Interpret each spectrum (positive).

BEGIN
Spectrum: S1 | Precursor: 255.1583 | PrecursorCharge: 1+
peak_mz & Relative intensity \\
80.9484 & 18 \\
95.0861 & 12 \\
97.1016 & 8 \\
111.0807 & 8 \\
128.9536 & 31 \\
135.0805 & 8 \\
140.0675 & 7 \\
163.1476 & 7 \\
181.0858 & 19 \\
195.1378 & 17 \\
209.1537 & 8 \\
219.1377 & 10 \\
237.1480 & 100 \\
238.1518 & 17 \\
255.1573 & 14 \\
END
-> Ion C14H23O4+, likely [M+H]+ of C14H22O4; structure open. (p = 0.98). Retention time: 4.1 min.
Assigned peaks: 255.1573 C14H23O4+ (precursor); 237.1480 C14H21O3+ (loss of H2O); 219.1377 C14H19O2+ (loss of 2 H2O); 209.1537 C13H21O2+ (loss of CH2O2); 195.1378 C12H19O2+ (loss of C2H4O2); 181.0858 C10H13O3+ (loss of C4H10O); 163.1476 C12H19+ (loss of C2H4O4); 135.0805 C9H11O+ (loss of C5H12O3); 111.0807 C7H11O+ (loss of C7H12O3); 97.1016 C7H13+ (loss of C7H10O4); 95.0861 C7H11+ (loss of C7H12O4)

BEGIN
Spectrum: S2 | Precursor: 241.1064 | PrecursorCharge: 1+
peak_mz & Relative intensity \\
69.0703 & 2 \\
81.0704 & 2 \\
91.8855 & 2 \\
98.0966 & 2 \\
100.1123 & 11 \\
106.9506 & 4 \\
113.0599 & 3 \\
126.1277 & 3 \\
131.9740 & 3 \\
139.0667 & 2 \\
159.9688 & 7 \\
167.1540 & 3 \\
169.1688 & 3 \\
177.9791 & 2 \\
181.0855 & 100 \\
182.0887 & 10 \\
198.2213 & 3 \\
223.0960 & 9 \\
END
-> Ion C12H17O5+, likely [M+H]+ of C12H16O5; structure open. (p = 0.98). Retention time: 3.9 min.
Assigned peaks: 223.0960 C12H15O4+ (loss of H2O); 181.0855 C10H13O3+ (loss of C2H4O2)
Ranked candidates for C12H16O5 [M+H]+: CMPF, CCCc1oc(CCC(=O)O)c(C(=O)O)c1C: 23%; something else: 77%

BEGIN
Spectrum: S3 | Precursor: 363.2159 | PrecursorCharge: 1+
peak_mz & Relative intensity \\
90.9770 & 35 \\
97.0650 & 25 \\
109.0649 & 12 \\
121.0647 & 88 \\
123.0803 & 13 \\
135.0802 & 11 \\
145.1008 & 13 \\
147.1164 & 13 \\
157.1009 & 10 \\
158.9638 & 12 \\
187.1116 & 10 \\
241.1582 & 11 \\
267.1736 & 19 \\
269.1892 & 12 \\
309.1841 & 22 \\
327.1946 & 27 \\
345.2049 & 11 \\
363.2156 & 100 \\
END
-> Level 2: Hydrocortisone | C21H30O5 | [M+H]+ | CC12CCC(=O)C=C1CCC1C2C(O)CC2(C)C1CCC2(O)C(=O)CO. Class: Lipids and lipid-like molecules > Steroids and steroid derivatives. Retention time: 3.4 min.
Assigned peaks: 363.2156 C21H31O5+ (precursor); 345.2049 C21H29O4+ (loss of H2O); 327.1946 C21H27O3+ (loss of 2 H2O); 309.1841 C21H25O2+ (loss of 3 H2O); 269.1892 C19H25O+ (loss of C2H6O4); 267.1736 C19H23O+ (loss of C2H8O4); 241.1582 C17H21O+ (loss of C4H10O4); 187.1116 C13H15O+ (loss of C8H16O4); 157.1009 C12H13+; 147.1164 C11H15+; 145.1008 C11H13+; 135.0802 C9H11O+; 123.0803 C8H11O+; 121.0647 C8H9O+; 109.0649 C7H9O+; 97.0650 C6H9O+

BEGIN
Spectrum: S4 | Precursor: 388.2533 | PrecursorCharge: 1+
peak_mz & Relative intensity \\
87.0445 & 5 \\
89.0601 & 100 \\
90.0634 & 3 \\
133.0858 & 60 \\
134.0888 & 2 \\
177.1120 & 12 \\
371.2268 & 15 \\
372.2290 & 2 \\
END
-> [M+NH4]+ of C16H34O9: Octaethylene glycol, OCCOCCOCCOCCOCCOCCOCCOCCO. Likely class: Organooxygen compounds. (p = 0.90). Retention time: 2.3 min.
Assigned peaks: 371.2268 C16H35O9+ (loss of NH3); 177.1120 C8H17O4+ from *CCOCCOCCOCCO; 133.0858 C6H13O3+ from *CCOCCOCCO; 89.0601 C4H9O2+ from *CCOCCO; 87.0445 C4H7O2+
Ranked candidates for C16H34O9 [M+NH4]+: Octaethylene glycol, OCCOCCOCCOCCOCCOCCOCCOCCO: 90%; something else: 10%

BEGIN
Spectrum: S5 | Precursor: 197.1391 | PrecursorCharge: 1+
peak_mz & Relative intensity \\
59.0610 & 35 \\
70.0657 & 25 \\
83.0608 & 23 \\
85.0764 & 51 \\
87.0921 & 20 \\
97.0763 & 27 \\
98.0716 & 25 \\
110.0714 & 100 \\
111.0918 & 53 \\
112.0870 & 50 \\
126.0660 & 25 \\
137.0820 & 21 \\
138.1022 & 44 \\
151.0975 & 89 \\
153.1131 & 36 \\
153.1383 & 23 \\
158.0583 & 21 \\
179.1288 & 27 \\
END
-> The ion is C9H17N4O+. Another ion of the same compound would help confirm this. (p = 0.97). Retention time: 7.8 min.
Assigned peaks: 179.1288 C9H15N4+ (loss of H2O); 153.1131 C7H13N4+ (loss of C2H4O); 151.0975 C7H11N4+ (loss of C2H6O); 138.1022 C7H12N3+ (loss of C2H5NO); 137.0820 C6H9N4+ (loss of C3H8O); 126.0660 C5H8N3O+ (loss of C4H9N); 112.0870 C5H10N3+ (loss of C4H7NO); 111.0918 C6H11N2+ (loss of C3H6N2O); 110.0714 C5H8N3+ (loss of C4H9NO); 98.0716 C4H8N3+ (loss of C5H9NO); 97.0763 C5H9N2+ (loss of C4H8N2O); 87.0921 C4H11N2+ (loss of C5H6N2O); 85.0764 C4H9N2+ (loss of C5H8N2O); 83.0608 C4H7N2+ (loss of C5H10N2O); 70.0657 C4H8N+ (loss of C5H9N3O); 59.0610 C2H7N2+ (loss of C7H10N2O)

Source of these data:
Source: Homo sapiens
Acquired on: Q Exactive
Study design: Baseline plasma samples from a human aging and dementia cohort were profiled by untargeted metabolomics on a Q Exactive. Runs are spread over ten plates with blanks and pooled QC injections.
Material: blood plasma
Title: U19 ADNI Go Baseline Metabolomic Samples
